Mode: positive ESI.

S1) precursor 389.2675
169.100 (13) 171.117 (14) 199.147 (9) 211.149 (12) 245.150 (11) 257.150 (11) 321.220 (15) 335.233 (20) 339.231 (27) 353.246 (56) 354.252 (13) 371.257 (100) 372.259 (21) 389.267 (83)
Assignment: Peaks explained: 371.257 C24H35O3+, 353.246 C24H33O2+, 339.231 C23H31O2+. The ion is C24H37O4+. Class: Steroids and steroid derivatives. RT = 4.3 min.
Possible structures (probability): 3beta-Hydroxy-11-oxo-5beta-chol-8-en-24-oic Acid, CC(CCC(=O)O)C1CCC2C3=C(C(=O)CC21C)C1(C)CCC(O)CC1CC3 as [M+H]+, p=0.04; 3,12-Diketocholanic acid, CC(CCC(=O)O)C1CCC2C3CCC4CC(=O)CCC4(C)C3CC(=O)C12C as [M+H]+, p=0.04; 3beta,7alpha,12alpha-Trihydroxychol-5-en-24-oic Acid, CC(CCC(=O)O)C1CCC2C3C(O)C=C4CC(O)CCC4(C)C3CC(O)C12C as [M+H-H2O]+, p=0.03; other, p=0.89

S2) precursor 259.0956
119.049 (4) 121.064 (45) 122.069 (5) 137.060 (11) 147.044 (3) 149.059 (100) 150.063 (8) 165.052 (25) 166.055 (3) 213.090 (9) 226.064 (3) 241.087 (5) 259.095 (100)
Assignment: Main product ions: 213.090 C14H13O2+, 149.059 C9H9O2+, 137.060 C8H9O2+, 121.064 C8H9O+. [M+H]+ of C15H14O4: O-Desmethylangolensin, CC(C(=O)c1ccc(O)cc1O)c1ccc(O)cc1. RT = 4.4 min.
Possible structures for C15H14O4 [M+H]+ (probability): O-Desmethylangolensin, CC(C(=O)c1ccc(O)cc1O)c1ccc(O)cc1, p=0.97; other, p=0.03

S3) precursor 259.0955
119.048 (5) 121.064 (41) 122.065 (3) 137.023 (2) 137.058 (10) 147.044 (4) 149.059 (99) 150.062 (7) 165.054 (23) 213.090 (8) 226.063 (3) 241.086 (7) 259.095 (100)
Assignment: Fragments: 213.090 C14H13O2+, 165.054 C9H9O3+, 149.059 C9H9O2+, 121.064 C8H9O+. The ion is C15H15O4+. Class: Stilbenes. RT = 4.4 min

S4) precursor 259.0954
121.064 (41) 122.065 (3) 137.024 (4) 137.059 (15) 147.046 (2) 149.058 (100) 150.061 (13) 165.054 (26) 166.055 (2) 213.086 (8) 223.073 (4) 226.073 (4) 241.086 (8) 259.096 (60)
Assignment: Fragment formulas: 165.054 C9H9O3+, 149.058 C9H9O2+, 121.064 C8H9O+. [M+H]+ of C15H14O4: O-Desmethylangolensin, CC(C(=O)c1ccc(O)cc1O)c1ccc(O)cc1. Class: Stilbenes. RT = 4.4 min.
Possible structures for C15H14O4 [M+H]+ (probability): O-Desmethylangolensin, CC(C(=O)c1ccc(O)cc1O)c1ccc(O)cc1, p=0.95; other, p=0.05

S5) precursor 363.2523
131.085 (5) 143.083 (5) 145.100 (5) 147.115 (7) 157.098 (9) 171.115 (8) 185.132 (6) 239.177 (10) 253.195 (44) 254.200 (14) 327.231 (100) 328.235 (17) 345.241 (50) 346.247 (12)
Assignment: Main product ions: 345.241 C22H33O3+, 327.231 C22H31O2+, 185.132 C14H17+. The ion is C22H35O4+. Class: Steroids and steroid derivatives. RT = 4.6 min

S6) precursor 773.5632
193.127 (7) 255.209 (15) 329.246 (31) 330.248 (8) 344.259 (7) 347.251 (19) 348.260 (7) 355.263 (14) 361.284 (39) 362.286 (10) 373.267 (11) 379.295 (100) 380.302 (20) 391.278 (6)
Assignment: Not annotated. RT = 4.8 min

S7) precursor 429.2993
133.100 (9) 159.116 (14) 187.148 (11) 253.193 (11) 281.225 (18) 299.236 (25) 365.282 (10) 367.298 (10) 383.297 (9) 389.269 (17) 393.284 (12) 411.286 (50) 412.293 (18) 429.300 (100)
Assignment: Peaks explained: 411.286 C27H39O3+, 299.236 C21H31O+. The ion is C27H41O4+. RT = 5.2 min

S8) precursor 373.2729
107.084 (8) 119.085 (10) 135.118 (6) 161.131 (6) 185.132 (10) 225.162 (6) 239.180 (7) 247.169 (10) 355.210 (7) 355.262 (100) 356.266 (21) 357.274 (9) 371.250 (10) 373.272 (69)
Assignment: Peaks explained: 355.262 C24H35O2+, 119.085 C9H11+. The ion is C24H37O3+. Class: Steroids and steroid derivatives. RT = 5.4 min

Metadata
Sample origin: Mus musculus
MS platform: maXis
Treatment: poly I:C, no Streptococcus
Material: feces
Dataset: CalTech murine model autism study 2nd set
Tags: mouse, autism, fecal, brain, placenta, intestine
